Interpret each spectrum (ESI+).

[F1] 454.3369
55.054; 4.2 = C4H7+ / 57.034; 11.4 = C3H5O+ / 59.049; 76.1 = C3H7O+ / 69.070; 4.6 = C5H9+ / 81.070; 5.3 = C6H9+ / 83.086; 21.8 = C6H11+ / 89.060; 13.4 = C4H9O2+ / 97.101; 24.0 = C7H13+ / 99.081; 5.5 = C6H11O+ / 103.075; 23.5 = C5H11O2+ / 107.086; 5.3 = C8H11+ / 111.080; 9.3 = C7H11O+ / 115.075; 4.5 = C6H11O2+ / 117.091; 16.9 = C6H13O2+ / 125.096; 83.8 = C8H13O+ / 129.091; 68.4 = C7H13O2+ / 133.086; 5.4 = C6H13O3+ / 139.112; 4.5 = C9H15O+ / 143.107; 100.0 = C8H15O2+ / 161.117; 7.6 = C8H17O3+ / 169.122; 17.4 = C10H17O2+ / 183.138; 5.7 = C11H19O2+ / 187.133; 7.6 = C10H19O3+ / 208.880; 4.3 / 245.174; 4.7 = C13H25O4+ / 436.217; 6.2 / 436.250; 4.7
Which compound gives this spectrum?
C22H48NO8+; most likely C22H44O8 as [M+NH4]+. No structure assigned. RT = 18.2 min

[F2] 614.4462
57.034; 11.6 = C3H5O+ / 59.049; 100.0 = C3H7O+ / 97.065; 6.4 = C6H9O+ / 99.080; 4.9 = C6H11O+ / 115.075; 43.2 = C6H11O2+ / 117.091; 35.9 = C6H13O2+ / 175.133; 5.9 = C9H19O3+
What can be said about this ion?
C30H64NO11+; most likely C30H60O11 as [M+NH4]+. No structure assigned. RT = 18.2 min.
Candidates for C30H60O11 [M+NH4]+, with the chance of each: 0.16 CC(O)COC(C)COC(C)COC(C)COC(C)COC(C)COC(C)COC(C)COC(C)COCC1CO1 (in silico); 0.06 CC(CO)OCC(C)OCC(C)OCC(C)OCC(C)OCC(C)OCC(C)OCC(C)OCC(C)OCC1CO1 (in silico); 0.78 none of these

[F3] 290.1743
122.060; 10.5 = C7H8NO+ (loss of C10H16O2) / 135.117; 11.2 = C10H15+ (loss of C7H9NO3) / 154.050; 24.8 = C7H8NO3+ (loss of C10H16) / 168.066; 7.3 = C8H10NO3+ (loss of C9H14) / 187.148; 6.2 = C14H19+ (loss of C3H5NO3) / 202.123; 4.0 = C13H16NO+ (loss of C4H8O2) / 216.174; 5.9 = C15H22N+ (loss of C2H2O3) / 244.169; 100.0 = C16H22NO+ (loss of CH2O2) / 290.174; 18.4 = C17H24NO3+ precursor
Annotation?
The ion is C17H24NO3+. RT = 18.2 min

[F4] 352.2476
95.086; 8.8 = C7H11+ / 109.101; 32.9 = C8H13+ / 121.101; 4.9 = C9H13+ / 123.117; 6.0 = C9H15+ / 135.117; 7.8 = C10H15+ / 137.096; 6.4 = C9H13O+ / 147.080; 4.2 = C10H11O+ / 149.096; 97.7 = C10H13O+ / 149.133; 4.6 = C11H17+ / 161.096; 6.4 = C11H13O+ (loss of C9H21NO3) / 163.111; 10.2 = C11H15O+ (loss of C9H19NO3) / 167.107; 17.8 = C10H15O2+ (loss of C10H19NO2) / 175.112; 18.3 = C12H15O+ (loss of C8H19NO3) / 189.127; 23.0 = C13H17O+ (loss of C7H17NO3) / 193.122; 9.1 = C12H17O2+ (loss of C8H17NO2) / 197.132; 4.1 / 229.159; 10.6 / 243.210; 4.7 = C18H27+ (loss of C2H7NO4) / 253.195; 15.3 = C19H25+ (loss of CH9NO4) / 263.070; 8.6 / 271.205; 100.0 = C19H27O+ (loss of CH7NO3) / 289.216; 20.7 = C19H29O2+ (loss of CH5NO2) / 299.199; 7.6 = C20H27O2+ (loss of 2 H2O + NH3) / 317.210; 7.3 = C20H29O3+ (loss of H2O + NH3) / 334.189; 4.3
Identity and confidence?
C20H34NO4+; most likely C20H30O4 as [M+NH4]+. No structure assigned. RT = 18.3 min

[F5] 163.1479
67.054; 1.9 = C5H7+ (loss of C7H12) / 68.943; 1.5 / 69.070; 4.4 = C5H9+ (loss of C7H10) / 79.054; 2.9 = C6H7+ (loss of C6H12) / 81.070; 14.1 = C6H9+ (loss of C6H10) / 83.086; 3.6 = C6H11+ (loss of C6H8) / 93.070; 12.8 = C7H9+ (loss of C5H10) / 95.086; 10.4 = C7H11+ (loss of C5H8) / 107.086; 37.2 = C8H11+ (loss of C4H8) / 116.964; 3.7 / 117.070; 1.7 / 119.086; 1.6 = C9H11+ (loss of C3H8) / 121.065; 3.2 / 121.101; 25.1 = C9H13+ (loss of C3H6) / 130.979; 4.5 / 133.028; 3.5 / 135.044; 2.9 / 135.080; 2.0 / 135.117; 10.2 = C10H15+ (loss of C2H4) / 145.065; 3.2 / 145.101; 3.5 / 163.148; 100.0 = C12H19+ precursor
Annotation?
The ion is C12H19+. RT = 18.3 min

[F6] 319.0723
138.995; 10.7 = C7H4ClO+ from *C(=O)c1ccc(Cl)cc1 / 233.036; 100.0 = C13H10ClO2+ from *Oc1ccc(C(=O)c2ccc(Cl)cc2)cc1 / 301.216; 4.2
Annotation?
Best structure, with high confidence: Fenofibric acid, CC(C)(Oc1ccc(C(=O)c2ccc(Cl)cc2)cc1)C(=O)O (C17H15ClO4, [M+H]+). Class: Benzene and substituted derivatives. RT = 18.4 min.
Candidates for C17H15ClO4 [M+H]+, with the chance of each: 0.92 Fenofibric acid, CC(C)(Oc1ccc(C(=O)c2ccc(Cl)cc2)cc1)C(=O)O; 0.08 none of these

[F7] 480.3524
57.034; 100.0 = C3H5O+ / 59.049; 13.6 = C3H7O+ / 81.070; 5.3 = C6H9+ / 97.065; 4.1 = C6H9O+ / 99.081; 24.0 = C6H11O+ / 115.075; 25.5 = C6H11O2+ / 157.122; 29.0 = C9H17O2+
Best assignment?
C24H50NO8+; most likely C24H46O8 as [M+NH4]+. No structure assigned. RT = 18.4 min

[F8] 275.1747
85.101; 33.6 = C6H13+ (loss of C10H10N2O2) / 98.024; 100.0 = C4H4NO2+ (loss of C12H19N) / 102.128; 9.3 = C6H16N+ (loss of C10H7NO2) / 105.070; 4.2 = C8H9+ (loss of C8H14N2O2) / 123.080; 6.0 = C8H11O+ (loss of C8H12N2O) / 174.055; 18.8 = C10H8NO2+ (loss of C6H15N) / 182.118; 85.8 = C10H16NO2+ (loss of C6H7N) / 257.153; 8.3 / 257.190; 4.3
Annotation?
C16H23N2O2+; most likely C16H22N2O2 as [M+H]+. No structure assigned. RT = 18.5 min

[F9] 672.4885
57.034; 12.0 = C3H5O+ / 59.049; 100.0 = C3H7O+ / 97.065; 6.8 = C6H9O+ / 99.080; 4.3 = C6H11O+ / 115.075; 36.0 = C6H11O2+ / 117.091; 30.3 = C6H13O2+ / 175.133; 5.0 = C9H19O3+
What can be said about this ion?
C33H70NO12+; most likely C33H66O12 as [M+NH4]+. No structure assigned. Class: Organooxygen compounds. RT = 18.6 min.
Candidates for C33H66O12 [M+NH4]+, with the chance of each: 0.08 CC(O)COC(C)COC(C)COC(C)COC(C)COC(C)COC(C)COC(C)COC(C)COC(C)COCC1CO1 (in silico); 0.03 CC(CO)OCC(C)OCC(C)OCC(C)OCC(C)OCC(C)OCC(C)OCC(C)OCC(C)OCC(C)OCC1CO1 (in silico); 0.89 none of these

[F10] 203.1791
69.070; 2.6 = C5H9+ (loss of C10H14) / 81.070; 8.1 = C6H9+ (loss of C9H14) / 83.086; 1.9 = C6H11+ (loss of C9H12) / 91.054; 2.8 = C7H7+ (loss of C8H16) / 93.070; 3.4 = C7H9+ (loss of C8H14) / 95.086; 15.8 = C7H11+ (loss of C8H12) / 105.070; 8.6 = C8H9+ (loss of C7H14) / 107.086; 8.2 = C8H11+ (loss of C7H12) / 109.101; 9.2 = C8H13+ (loss of C7H10) / 119.086; 13.9 = C9H11+ (loss of C6H12) / 121.101; 9.9 = C9H13+ (loss of C6H10) / 123.117; 3.9 = C9H15+ (loss of C6H8) / 133.065; 3.0 / 133.101; 15.4 = C10H13+ (loss of C5H10) / 135.117; 2.1 = C10H15+ (loss of C5H8) / 143.085; 4.5 / 145.101; 4.3 = C11H13+ (loss of C4H10) / 147.080; 4.1 / 147.117; 30.6 = C11H15+ (loss of C4H8) / 157.101; 7.7 / 159.117; 6.5 = C12H15+ (loss of C3H8) / 161.096; 12.8 / 161.132; 13.0 = C12H17+ (loss of C3H6) / 175.112; 5.1 / 175.148; 7.1 = C13H19+ (loss of C2H4) / 185.096; 3.8 / 185.133; 9.6 / 203.179; 100.0 = C15H23+ precursor
Identity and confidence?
The ion is C15H23+. RT = 18.6 min

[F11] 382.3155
57.070; 10.5 = C4H9+ / 59.049; 100.0 = C3H7O+ / 103.039; 5.9 = C4H7O3+ / 115.112; 15.9 = C7H15O+ / 117.091; 10.2 = C6H13O2+ / 173.154; 11.1 = C10H21O2+ / 364.194; 4.7
Which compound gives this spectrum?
C19H44NO6+; most likely C19H40O6 as [M+NH4]+. No structure assigned. Class: Organooxygen compounds. RT = 18.7 min.
Candidates for C19H40O6 [M+NH4]+, with the chance of each: 0.21 5,8,11,14-tetramethyl-4,7,10,13,16-pentaoxaicosan-2-ol, CCCCOCC(C)OCC(C)OCC(C)OCC(C)OCC(C)O; 0.10 CCCCOC(C)COC(C)COC(C)COC(C)COC(C)CO; 0.06 CC(C)COC(C)COC(C)COC(C)COC(C)COC(C)CO; 0.63 none of these

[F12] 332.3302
58.065; 5.9 = C3H8N+ / 91.054; 20.0 = C7H7+ / 240.268; 20.1 = C16H34N+ (loss of C7H8) / 332.331; 100.0 = C23H42N+ precursor
Which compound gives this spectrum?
[M]+ of C23H42N: Benzyl-dimethyl-tetradecylammonium, CCCCCCCCCCCCCC[N+](C)(C)Cc1ccccc1, or an isomer much like it. Class: Benzene and substituted derivatives. RT = 18.7 min.
Candidates for C23H42N [M]+, with the chance of each: 0.96 Benzyl-dimethyl-tetradecylammonium, CCCCCCCCCCCCCC[N+](C)(C)Cc1ccccc1; 0.04 none of these

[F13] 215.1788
57.070; 2.8 = C4H9+ (loss of C12H14) / 69.070; 6.2 = C5H9+ (loss of C11H14) / 81.070; 3.0 = C6H9+ (loss of C10H14) / 95.086; 45.8 = C7H11+ (loss of C9H12) / 105.070; 2.3 = C8H9+ (loss of C8H14) / 107.086; 4.8 = C8H11+ (loss of C8H12) / 109.101; 2.3 = C8H13+ (loss of C8H10) / 119.085; 4.7 = C9H11+ (loss of C7H12) / 121.101; 4.1 = C9H13+ (loss of C7H10) / 131.086; 5.5 = C10H11+ (loss of C6H12) / 133.101; 37.9 = C10H13+ (loss of C6H10) / 143.085; 1.8 = C11H11+ (loss of C5H12) / 145.101; 11.7 = C11H13+ (loss of C5H10) / 147.117; 8.1 = C11H15+ (loss of C5H8) / 159.080; 3.6 / 159.117; 44.8 = C12H15+ (loss of C4H8) / 169.101; 2.9 / 171.117; 3.4 = C13H15+ (loss of C3H8) / 173.096; 4.9 / 173.132; 17.4 = C13H17+ (loss of C3H6) / 187.112; 4.2 / 187.148; 12.1 = C14H19+ (loss of C2H4) / 197.096; 3.6 / 197.132; 6.2 / 198.185; 4.7 / 201.024; 1.9 / 215.179; 100.0 = C16H23+ precursor
What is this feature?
The ion is C16H23+. RT = 18.8 min

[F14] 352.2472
109.101; 14.7 = C8H13+ / 121.101; 6.3 = C9H13+ / 125.096; 9.2 = C8H13O+ / 133.101; 5.6 = C10H13+ / 143.032; 7.0 / 147.117; 5.4 = C11H15+ / 149.096; 16.0 = C10H13O+ / 163.112; 24.6 = C11H15O+ (loss of C9H19NO3) / 165.127; 9.7 = C11H17O+ (loss of C9H17NO3) / 167.107; 4.6 = C10H15O2+ (loss of C10H19NO2) / 173.132; 6.6 = C13H17+ (loss of C7H17NO4) / 189.128; 6.2 = C13H17O+ (loss of C7H17NO3) / 197.133; 6.4 / 211.148; 4.4 / 253.195; 29.2 = C19H25+ (loss of CH9NO4) / 255.210; 14.1 = C19H27+ (loss of CH7NO4) / 271.205; 100.0 = C19H27O+ (loss of CH7NO3) / 289.216; 18.6 = C19H29O2+ (loss of CH5NO2) / 299.200; 23.2 = C20H27O2+ (loss of 2 H2O + NH3) / 317.211; 20.9 = C20H29O3+ (loss of H2O + NH3) / 334.190; 5.4
Identity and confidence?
The ion is C20H34NO4+. RT = 18.8 min

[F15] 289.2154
81.070; 6.9 = C6H9+ / 95.086; 8.3 = C7H11+ (loss of C12H18O2) / 107.086; 7.2 = C8H11+ (loss of C11H18O2) / 109.101; 13.1 = C8H13+ (loss of C11H16O2) / 119.085; 5.3 = C9H11+ (loss of C10H18O2) / 121.101; 6.5 = C9H13+ (loss of C10H16O2) / 123.117; 5.4 = C9H15+ (loss of C10H14O2) / 133.101; 5.3 = C10H13+ (loss of C9H16O2) / 135.117; 8.9 = C10H15+ (loss of C9H14O2) / 145.101; 6.7 = C11H13+ (loss of C8H16O2) / 147.117; 9.3 = C11H15+ (loss of C8H14O2) / 159.117; 8.1 = C12H15+ (loss of C7H14O2) / 161.132; 5.6 = C12H17+ (loss of C7H12O2) / 173.132; 5.6 = C13H17+ (loss of C6H12O2) / 187.148; 7.3 = C14H19+ (loss of C5H10O2) / 189.127; 5.1 = C13H17O+ (loss of C6H12O) / 201.164; 8.1 = C15H21+ (loss of C4H8O2) / 215.143; 7.2 = C15H19O+ (loss of C4H10O) / 229.159; 8.2 = C16H21O+ (loss of C3H8O) / 229.195; 7.8 = C17H25+ (loss of C2H4O2) / 243.174; 21.1 = C17H23O+ (loss of C2H6O) / 243.211; 10.3 = C18H27+ (loss of CH2O2) / 253.195; 5.9 = C19H25+ (loss of 2 H2O) / 257.152; 9.4 / 271.169; 24.8 / 271.205; 56.2 = C19H27O+ (loss of H2O) / 275.164; 6.2 / 289.215; 100.0 = C19H29O2+ precursor
Which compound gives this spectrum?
The ion is C19H29O2+. Possibly an in-source product of F14. RT = 18.8 min

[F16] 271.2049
81.070; 11.6 = C6H9+ (loss of C13H18O) / 95.085; 13.5 = C7H11+ (loss of C12H16O) / 109.101; 19.6 = C8H13+ (loss of C11H14O) / 116.071; 9.6 / 119.086; 8.7 = C9H11+ (loss of C10H16O) / 121.101; 10.4 = C9H13+ (loss of C10H14O) / 125.096; 18.5 = C8H13O+ (loss of C11H14) / 133.101; 10.9 = C10H13+ (loss of C9H14O) / 145.101; 9.8 = C11H13+ (loss of C8H14O) / 147.117; 10.9 = C11H15+ (loss of C8H12O) / 149.096; 15.7 = C10H13O+ (loss of C9H14) / 157.101; 11.6 = C12H13+ (loss of C7H14O) / 159.117; 18.3 = C12H15+ (loss of C7H12O) / 169.101; 9.6 = C13H13+ (loss of C6H14O) / 171.117; 18.0 = C13H15+ (loss of C6H12O) / 173.132; 9.7 = C13H17+ (loss of C6H10O) / 183.117; 10.6 = C14H15+ (loss of C5H12O) / 197.133; 19.4 = C15H17+ (loss of C4H10O) / 205.195; 11.3 = C15H25+ (loss of C4H2O) / 211.148; 31.2 = C16H19+ (loss of C3H8O) / 213.164; 10.0 = C16H21+ (loss of C3H6O) / 215.106; 9.5 / 225.164; 27.0 = C17H21+ (loss of C2H6O) / 243.174; 17.1 = C17H23O+ (loss of C2H4) / 253.158; 22.3 / 253.195; 24.9 = C19H25+ (loss of H2O) / 254.112; 12.2 / 271.205; 100.0 = C19H27O+ precursor
What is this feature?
The ion is C19H27O+. Co-elutes with F14, which gives this ion as a fragment: possibly formed in the source. RT = 18.8 min

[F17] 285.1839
81.070; 5.5 = C6H9+ / 95.086; 6.4 = C7H11+ (loss of C12H14O2) / 109.101; 6.4 = C8H13+ (loss of C11H12O2) / 119.086; 5.4 = C9H11+ (loss of C10H14O2) / 121.101; 3.7 = C9H13+ (loss of C10H12O2) / 133.101; 4.1 = C10H13+ (loss of C9H12O2) / 145.101; 6.9 = C11H13+ (loss of C8H12O2) / 157.101; 5.3 = C12H13+ (loss of C7H12O2) / 171.117; 6.1 = C13H15+ (loss of C6H10O2) / 183.117; 5.1 = C14H15+ (loss of C5H10O2) / 185.132; 4.1 = C14H17+ (loss of C5H8O2) / 197.133; 8.5 = C15H17+ (loss of C4H8O2) / 199.148; 3.9 = C15H19+ (loss of C4H6O2) / 211.148; 6.3 = C16H19+ (loss of C3H6O2) / 225.127; 6.5 = C16H17O+ (loss of C3H8O) / 225.164; 10.9 = C17H21+ (loss of C2H4O2) / 229.122; 5.5 = C15H17O2+ (loss of C4H8) / 239.142; 3.9 = C17H19O+ (loss of C2H6O) / 239.179; 17.5 = C18H23+ (loss of CH2O2) / 243.138; 4.1 = C16H19O2+ (loss of C3H6) / 243.174; 3.9 = C17H23O+ (loss of C2H2O) / 249.163; 5.4 = C19H21+ (loss of 2 H2O) / 257.154; 4.2 = C17H21O2+ (loss of C2H4) / 257.190; 5.1 = C18H25O+ (loss of CO) / 267.138; 10.7 / 267.174; 18.0 = C19H23O+ (loss of H2O) / 267.210; 5.4 / 285.185; 100.0 = C19H25O2+ precursor
What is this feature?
The ion is C19H25O2+. RT = 18.8 min

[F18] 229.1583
81.070; 14.6 = C6H9+ (loss of C10H12O) / 83.085; 4.6 = C6H11+ (loss of C10H10O) / 95.085; 11.0 = C7H11+ (loss of C9H10O) / 107.085; 4.3 = C8H11+ (loss of C8H10O) / 109.101; 4.8 = C8H13+ (loss of C8H8O) / 121.065; 15.1 = C8H9O+ (loss of C8H12) / 121.101; 5.0 = C9H13+ (loss of C7H8O) / 133.101; 4.0 = C10H13+ (loss of C6H8O) / 135.081; 4.1 = C9H11O+ (loss of C7H10) / 145.101; 6.0 = C11H13+ (loss of C5H8O) / 147.080; 100.0 = C10H11O+ (loss of C6H10) / 159.081; 11.0 = C11H11O+ (loss of C5H10) / 159.117; 8.9 = C12H15+ (loss of C4H6O) / 169.101; 5.1 = C13H13+ (loss of C3H8O) / 173.096; 38.6 = C12H13O+ (loss of C4H8) / 173.132; 9.1 = C13H17+ (loss of C3H4O) / 183.117; 9.8 = C14H15+ (loss of C2H6O) / 185.133; 5.1 = C14H17+ (loss of C2H4O) / 187.112; 8.0 = C13H15O+ (loss of C3H6) / 187.148; 6.3 = C14H19+ (loss of C2H2O) / 201.164; 6.3 = C15H21+ (loss of CO) / 211.112; 4.7 / 211.148; 11.7 = C16H19+ (loss of H2O) / 229.159; 90.5 = C16H21O+ precursor
What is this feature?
The ion is C16H21O+. RT = 18.9 min

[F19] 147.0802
91.054; 5.5 = C7H7+ (loss of C3H4O) / 105.070; 10.9 = C8H9+ (loss of C2H2O) / 117.070; 1.1 = C9H9+ (loss of CH2O) / 119.049; 1.9 = C8H7O+ (loss of C2H4) / 119.086; 26.8 = C9H11+ (loss of CO) / 129.070; 2.9 = C10H9+ (loss of H2O) / 132.057; 2.9 = C9H8O+• / 147.080; 100.0 = C10H11O+ precursor
Annotation?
The ion is C10H11O+. RT = 18.9 min

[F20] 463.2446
57.070; 15.8 = C4H9+ / 73.065; 5.4 = C4H9O+ / 89.060; 100.0 = C4H9O2+ / 101.096; 7.6 = C6H13O+ / 145.122; 17.0 = C8H17O2+ / 463.246; 6.2 = C22H40O8P+ precursor
What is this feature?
The ion is C22H40O8P+. RT = 19.0 min

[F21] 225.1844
57.070; 64.9 = C4H9+ (loss of C10H16O2) / 69.070; 42.8 = C5H9+ (loss of C9H16O2) / 81.070; 49.5 = C6H9+ (loss of C8H16O2) / 83.086; 25.7 = C6H11+ (loss of C8H14O2) / 95.086; 89.4 = C7H11+ (loss of C7H14O2) / 97.101; 35.6 = C7H13+ (loss of C7H12O2) / 100.112; 30.6 / 109.101; 91.6 = C8H13+ (loss of C6H12O2) / 119.085; 21.8 = C9H11+ (loss of C5H14O2) / 121.101; 25.2 = C9H13+ (loss of C5H12O2) / 123.117; 72.0 = C9H15+ (loss of C5H10O2) / 133.101; 30.2 / 137.009; 55.9 / 137.132; 25.3 = C10H17+ (loss of C4H8O2) / 151.112; 22.8 = C10H15O+ (loss of C4H10O) / 151.148; 56.7 = C11H19+ (loss of C3H6O2) / 155.086; 31.9 / 165.164; 100.0 = C12H21+ (loss of C2H4O2) / 168.981; 77.7 / 169.101; 69.5 / 179.180; 58.5 = C13H23+ (loss of CH2O2) / 183.117; 96.2 / 189.164; 71.5 = C14H21+ (loss of 2 H2O) / 197.133; 39.8 / 207.117; 25.3 / 207.138; 28.3 / 207.175; 67.2 = C14H23O+ (loss of H2O) / 225.185; 72.2 = C14H25O2+ precursor
What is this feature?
The ion is C14H25O2+. RT = 19.0 min

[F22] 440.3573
57.070; 7.6 = C4H9+ / 59.049; 100.0 = C3H7O+ / 115.112; 17.1 = C7H15O+ / 117.091; 10.0 = C6H13O2+ / 173.154; 12.8 = C10H21O2+
What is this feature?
C22H50NO7+; most likely C22H46O7 as [M+NH4]+. No structure assigned. Class: Organooxygen compounds. RT = 19.1 min.
Candidates for C22H46O7 [M+NH4]+, with the chance of each: 0.44 CCCCOCC(C)OCC(C)OCC(C)OCC(C)OCC(C)OCC(C)O; 0.14 CCCCOC(C)COC(C)COC(C)COC(C)COC(C)COC(C)CO; 0.05 CC(C)COC(C)COC(C)COC(C)COC(C)COC(C)COC(C)CO; 0.37 none of these

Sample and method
Mass spectrometer: Q Exactive HF
Study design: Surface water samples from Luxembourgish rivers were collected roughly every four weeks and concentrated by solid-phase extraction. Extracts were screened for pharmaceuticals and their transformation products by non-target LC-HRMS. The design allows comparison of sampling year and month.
Material: river surface water
Setting: river, Luxembourg monitoring
Extract: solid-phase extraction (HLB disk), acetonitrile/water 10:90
Method: LC-HRMS Q Exactive HF, positive mode
Title: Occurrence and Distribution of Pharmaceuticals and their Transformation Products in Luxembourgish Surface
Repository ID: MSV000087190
